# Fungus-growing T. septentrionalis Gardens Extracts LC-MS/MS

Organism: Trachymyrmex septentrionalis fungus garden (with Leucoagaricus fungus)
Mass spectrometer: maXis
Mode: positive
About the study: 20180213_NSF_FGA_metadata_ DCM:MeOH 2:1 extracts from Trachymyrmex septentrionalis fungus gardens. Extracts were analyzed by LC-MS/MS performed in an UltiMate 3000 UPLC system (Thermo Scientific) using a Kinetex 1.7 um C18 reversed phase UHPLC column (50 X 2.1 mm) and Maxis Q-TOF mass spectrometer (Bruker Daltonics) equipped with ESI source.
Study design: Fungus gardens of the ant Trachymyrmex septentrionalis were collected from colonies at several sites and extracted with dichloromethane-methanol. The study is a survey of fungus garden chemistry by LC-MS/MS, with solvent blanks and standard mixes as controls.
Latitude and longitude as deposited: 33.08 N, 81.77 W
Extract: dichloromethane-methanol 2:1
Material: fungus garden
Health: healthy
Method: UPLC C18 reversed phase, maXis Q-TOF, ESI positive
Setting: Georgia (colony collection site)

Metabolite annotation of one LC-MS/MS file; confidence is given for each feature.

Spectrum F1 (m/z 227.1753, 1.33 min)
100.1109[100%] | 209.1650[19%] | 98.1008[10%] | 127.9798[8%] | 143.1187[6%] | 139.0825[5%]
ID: Composition C12H23N2O2+; not identified further. Estimated probability 1.00.
Peak assignments: 209.1650: C12H21N2O+ (loss of H2O); 143.1187: C7H15N2O+ (loss of C5H8O); 100.1109: C6H14N+ (loss of C6H9NO2)

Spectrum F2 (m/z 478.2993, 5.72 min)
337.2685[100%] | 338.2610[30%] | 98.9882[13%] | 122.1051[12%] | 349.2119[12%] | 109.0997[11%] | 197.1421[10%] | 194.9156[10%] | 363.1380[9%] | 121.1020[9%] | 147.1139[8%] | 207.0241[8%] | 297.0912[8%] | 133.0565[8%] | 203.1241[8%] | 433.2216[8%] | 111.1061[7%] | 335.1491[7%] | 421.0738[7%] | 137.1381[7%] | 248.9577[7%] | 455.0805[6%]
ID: No confident match or formula.

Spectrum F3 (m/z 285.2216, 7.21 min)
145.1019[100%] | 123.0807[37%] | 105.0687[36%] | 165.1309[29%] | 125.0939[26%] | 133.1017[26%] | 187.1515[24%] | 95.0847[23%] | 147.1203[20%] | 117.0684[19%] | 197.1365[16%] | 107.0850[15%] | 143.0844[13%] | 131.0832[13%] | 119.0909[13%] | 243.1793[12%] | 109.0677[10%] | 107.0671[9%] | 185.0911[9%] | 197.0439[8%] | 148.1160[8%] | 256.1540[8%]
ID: Composition C20H29O+; not identified further. Estimated probability 0.91.
Structure candidates, most likely first: Mibolerone, CC1CC2=CC(=O)CCC2C2CCC3(C)C(CCC3(C)O)C12 as [M+H-H2O]+: 9%; 3,4-didehydro retinol, CC(C=CC1=C(C)C=CCC1(C)C)=CC=CC(C)=CCO as [M+H]+: 8%; other: 83%
Peak assignments: 145.1019: C11H13+ (loss of C9H16O); 143.0844: C11H11+ (loss of C9H18O); 133.1017: C10H13+ (loss of C10H16O); 123.0807: C8H11O+ (loss of C12H18); 107.0850: C8H11+ (loss of C12H18O); 105.0687: C8H9+ (loss of C12H20O); 95.0847: C7H11+ (loss of C13H18O)

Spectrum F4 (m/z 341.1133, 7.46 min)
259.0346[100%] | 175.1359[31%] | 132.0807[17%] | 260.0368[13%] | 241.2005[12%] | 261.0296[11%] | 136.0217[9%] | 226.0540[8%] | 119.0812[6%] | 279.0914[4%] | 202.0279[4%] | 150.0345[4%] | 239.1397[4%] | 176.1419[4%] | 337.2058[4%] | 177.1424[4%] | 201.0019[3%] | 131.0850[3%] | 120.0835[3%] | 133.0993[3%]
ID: Likely formula C19H20N2S2 ([M+H]+, ion C19H21N2S2+). Likely class: Benzothiazoles. Estimated probability 0.91.
Peak assignments: 259.0346: C13H11N2S2+ (loss of C6H10); 175.1359: C12H17N+•; 136.0217: C7H6NS+; 132.0807: C9H10N+

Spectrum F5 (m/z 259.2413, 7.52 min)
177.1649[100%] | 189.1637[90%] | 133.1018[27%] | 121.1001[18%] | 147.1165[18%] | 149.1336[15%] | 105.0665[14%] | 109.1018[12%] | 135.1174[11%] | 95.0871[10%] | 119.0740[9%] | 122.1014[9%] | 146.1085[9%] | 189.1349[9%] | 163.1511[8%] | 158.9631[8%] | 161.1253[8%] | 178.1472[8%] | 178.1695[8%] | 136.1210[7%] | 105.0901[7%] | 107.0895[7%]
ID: Composition C19H31+; not identified further. Estimated probability 1.00.
Structure candidates, most likely first: 5alpha-Androstan-3beta-ol, CC12CCCC1C1CCC3CC(O)CCC3(C)C1CC2 as [M+H-H2O]+: 8%; CCCC=CC=C(C)C=CC1=C(C)CCCC1(C)C as [M+H]+: 5%; other: 87%
Peak assignments: 189.1637: C14H21+ (loss of C5H10); 177.1649: C13H21+ (loss of C6H10); 149.1336: C11H17+ (loss of C8H14); 147.1165: C11H15+ (loss of C8H16); 135.1174: C10H15+ (loss of C9H16); 133.1018: C10H13+ (loss of C9H18); 121.1001: C9H13+ (loss of C10H18); 109.1018: C8H13+ (loss of C11H18)

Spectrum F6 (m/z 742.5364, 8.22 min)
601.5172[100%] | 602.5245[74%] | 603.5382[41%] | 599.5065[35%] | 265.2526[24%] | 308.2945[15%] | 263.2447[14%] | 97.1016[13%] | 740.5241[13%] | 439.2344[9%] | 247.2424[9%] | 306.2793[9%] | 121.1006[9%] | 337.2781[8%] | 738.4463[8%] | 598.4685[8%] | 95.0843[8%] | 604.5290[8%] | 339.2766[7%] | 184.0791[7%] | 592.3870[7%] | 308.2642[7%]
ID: Composition C41H77NO8P+; not identified further. Likely class: Glycerophospholipids. Estimated probability 0.99.
Peak assignments: 603.5382: C39H71O4+ (loss of C2H6NO4P); 602.5245: C35H73NO4P+ (loss of C6H4O4); 601.5172: C39H69O4+ (loss of C2H8NO4P); 599.5065: C39H67O4+ (loss of C2H10NO4P); 308.2945: C20H38NO+; 306.2793: C20H36NO+; 265.2526: C18H33O+; 247.2424: C18H31+; 121.1006: C9H13+; 97.1016: C7H13+

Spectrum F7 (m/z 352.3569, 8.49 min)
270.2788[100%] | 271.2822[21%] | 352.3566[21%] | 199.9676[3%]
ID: Likely formula C23H45NO ([M+H]+, ion C23H46NO+). Estimated probability 0.91.
Structure candidates for C23H45NO [M+H]+, most likely first: N-cyclohexylheptadecanamide, CCCCCCCCCCCCCCCCC(=O)NC1CCCCC1: 25%; CCCCCCCCCCCCCCCC(=O)N(C)C1CCCCC1 (in silico): 4%; other: 71%
Peak assignments: 352.3566: C23H46NO+ precursor; 270.2788: C17H36NO+ (loss of C6H10)

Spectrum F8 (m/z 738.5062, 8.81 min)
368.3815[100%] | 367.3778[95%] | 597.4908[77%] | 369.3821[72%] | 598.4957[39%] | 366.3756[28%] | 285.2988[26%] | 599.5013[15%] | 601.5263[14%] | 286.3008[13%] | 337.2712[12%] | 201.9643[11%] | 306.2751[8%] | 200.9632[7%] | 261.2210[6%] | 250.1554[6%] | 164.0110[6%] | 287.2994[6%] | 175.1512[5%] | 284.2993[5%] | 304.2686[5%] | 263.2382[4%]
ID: PE 36:5, C41H72NO8P, [M+H]+; phosphatidylethanolamine by its class-specific fragments.
Peak assignments: 598.4957: C35H69NO4P+ (loss of C6H4O4); 597.4908: C39H65O4+ (loss of C2H8NO4P); 366.3756: C24H48NO+; 263.2382: C18H31O+; 261.2210: C18H29O+; 250.1554: C11H25NO3P+; 164.0110: C4H7NO4P+

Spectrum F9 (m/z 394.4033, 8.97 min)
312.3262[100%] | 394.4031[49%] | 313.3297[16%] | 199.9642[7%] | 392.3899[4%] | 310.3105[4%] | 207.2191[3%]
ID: Likely formula C26H51NO ([M+H]+, ion C26H52NO+). Estimated probability 0.95.
Structure candidates for C26H51NO [M+H]+, most likely first: CCCCCCCCCCCCCCCCCCCC(=O)NC1CCCCC1 (in silico): 12%; other: 88%
Peak assignments: 394.4031: C26H52NO+ precursor; 312.3262: C20H42NO+ (loss of C6H10)

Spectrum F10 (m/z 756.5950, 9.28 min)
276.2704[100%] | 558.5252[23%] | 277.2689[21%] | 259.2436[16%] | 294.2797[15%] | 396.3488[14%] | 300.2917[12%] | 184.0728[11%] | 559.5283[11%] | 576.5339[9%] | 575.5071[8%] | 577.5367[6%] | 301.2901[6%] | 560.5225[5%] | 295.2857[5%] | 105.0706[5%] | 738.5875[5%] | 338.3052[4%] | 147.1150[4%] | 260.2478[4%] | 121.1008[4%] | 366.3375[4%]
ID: Likely formula C43H81NO9 ([M+H]+, ion C43H82NO9+). Likely class: Sphingolipids. Estimated probability 0.96.
Peak assignments: 738.5875: C43H80NO8+ (loss of H2O); 577.5367: C41H69O+ (loss of C2H13NO8); 576.5339: C37H70NO3+ (loss of C6H12O6); 558.5252: C37H68NO2+ (loss of C6H14O7); 396.3488: C24H46NO3+; 338.3052: C21H40NO2+; 301.2901: C22H37+; 300.2917: C18H38NO2+; 294.2797: C19H36NO+; 276.2704: C19H34N+; 259.2436: C19H31+; 184.0728: C9H12O4+•; 105.0706: C8H9+

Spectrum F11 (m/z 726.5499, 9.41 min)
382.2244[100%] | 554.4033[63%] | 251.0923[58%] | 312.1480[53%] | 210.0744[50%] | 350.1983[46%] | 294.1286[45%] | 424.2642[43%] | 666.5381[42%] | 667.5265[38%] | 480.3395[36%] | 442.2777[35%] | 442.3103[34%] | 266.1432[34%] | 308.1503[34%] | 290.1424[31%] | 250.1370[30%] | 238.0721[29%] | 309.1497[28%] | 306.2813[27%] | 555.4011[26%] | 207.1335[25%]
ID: No confident match or formula.

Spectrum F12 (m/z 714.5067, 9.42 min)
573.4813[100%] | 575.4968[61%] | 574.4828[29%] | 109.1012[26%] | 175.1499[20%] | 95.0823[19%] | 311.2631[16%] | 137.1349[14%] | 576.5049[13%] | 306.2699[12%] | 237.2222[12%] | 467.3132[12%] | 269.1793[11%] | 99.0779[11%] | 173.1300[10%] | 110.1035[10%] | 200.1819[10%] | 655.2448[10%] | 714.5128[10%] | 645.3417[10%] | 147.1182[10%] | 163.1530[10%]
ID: Lipid PE 34:3 (C39H72NO8P, [M+H]+); chains and positions are not fixed. Estimated probability 0.90.
Peak assignments: 714.5128: C39H73NO8P+ precursor; 467.3132: C23H48O7P+; 311.2631: C22H33N+•; 269.1793: C18H23NO+•; 237.2222: C16H29O+; 147.1182: C11H15+; 109.1012: C8H13+

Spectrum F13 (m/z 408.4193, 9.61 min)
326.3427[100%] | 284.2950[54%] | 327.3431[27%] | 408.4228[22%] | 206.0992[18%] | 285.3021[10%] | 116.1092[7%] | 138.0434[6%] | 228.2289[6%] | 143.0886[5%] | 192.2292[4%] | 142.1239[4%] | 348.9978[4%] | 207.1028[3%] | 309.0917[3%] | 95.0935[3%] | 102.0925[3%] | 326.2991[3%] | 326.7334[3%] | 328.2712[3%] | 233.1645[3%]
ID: Likely formula C27H53NO ([M+H]+, ion C27H54NO+). Likely class: Fatty Acyls. Estimated probability 0.92.
Peak assignments: 408.4228: C27H54NO+ precursor; 326.3427: C21H44NO+ (loss of C6H10); 284.2950: C18H38NO+ (loss of C9H16)

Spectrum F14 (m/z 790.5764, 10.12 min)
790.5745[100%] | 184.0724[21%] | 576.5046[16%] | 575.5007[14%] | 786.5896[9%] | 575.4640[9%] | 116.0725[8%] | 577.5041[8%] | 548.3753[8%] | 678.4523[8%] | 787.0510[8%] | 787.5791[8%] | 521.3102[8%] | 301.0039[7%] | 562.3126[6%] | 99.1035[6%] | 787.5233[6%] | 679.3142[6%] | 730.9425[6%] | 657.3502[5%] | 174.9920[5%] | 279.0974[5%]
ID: Level 3: PC O-38:7 | C46H80NO7P | [M+H]+. Sum composition; the individual chains are not resolved.
Peak assignments: 790.5745: C46H81NO7P+ precursor; 678.4523: C38H65NO7P+ (loss of C8H16); 575.5007: C37H67O4+; 548.3753: C28H55NO7P+; 279.0974: C11H20O6P+; 184.0724: C5H15NO4P+

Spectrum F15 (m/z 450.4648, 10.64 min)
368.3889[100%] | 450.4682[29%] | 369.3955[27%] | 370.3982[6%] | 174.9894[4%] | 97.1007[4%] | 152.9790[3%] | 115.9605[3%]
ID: Composition C30H60NO+; not identified further. Estimated probability 0.90.
Structure candidates for C30H59NO [M+H]+, most likely first: CCCCCCCCCCCCCCCCCCCCCCCC(=O)NC1CCCCC1 (in silico): 10%; other: 90%
Peak assignments: 450.4682: C30H60NO+ precursor; 368.3889: C24H50NO+ (loss of C6H10)

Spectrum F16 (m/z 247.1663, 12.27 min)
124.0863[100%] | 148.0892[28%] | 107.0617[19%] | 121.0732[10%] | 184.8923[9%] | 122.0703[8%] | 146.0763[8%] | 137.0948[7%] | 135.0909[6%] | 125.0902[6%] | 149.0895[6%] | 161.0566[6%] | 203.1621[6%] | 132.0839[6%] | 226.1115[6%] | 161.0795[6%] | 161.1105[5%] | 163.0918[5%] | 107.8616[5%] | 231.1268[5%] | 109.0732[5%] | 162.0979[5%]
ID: Composition C12H19N6+; not identified further. Estimated probability 0.97.
Peak assignments: 161.0566: C6H5N6+ (loss of C6H14); 135.0909: C8H11N2+ (loss of C4H8N4); 124.0863: C6H10N3+ (loss of C6H9N3); 122.0703: C6H8N3+ (loss of C6H11N3); 107.0617: C6H7N2+ (loss of C6H12N4)
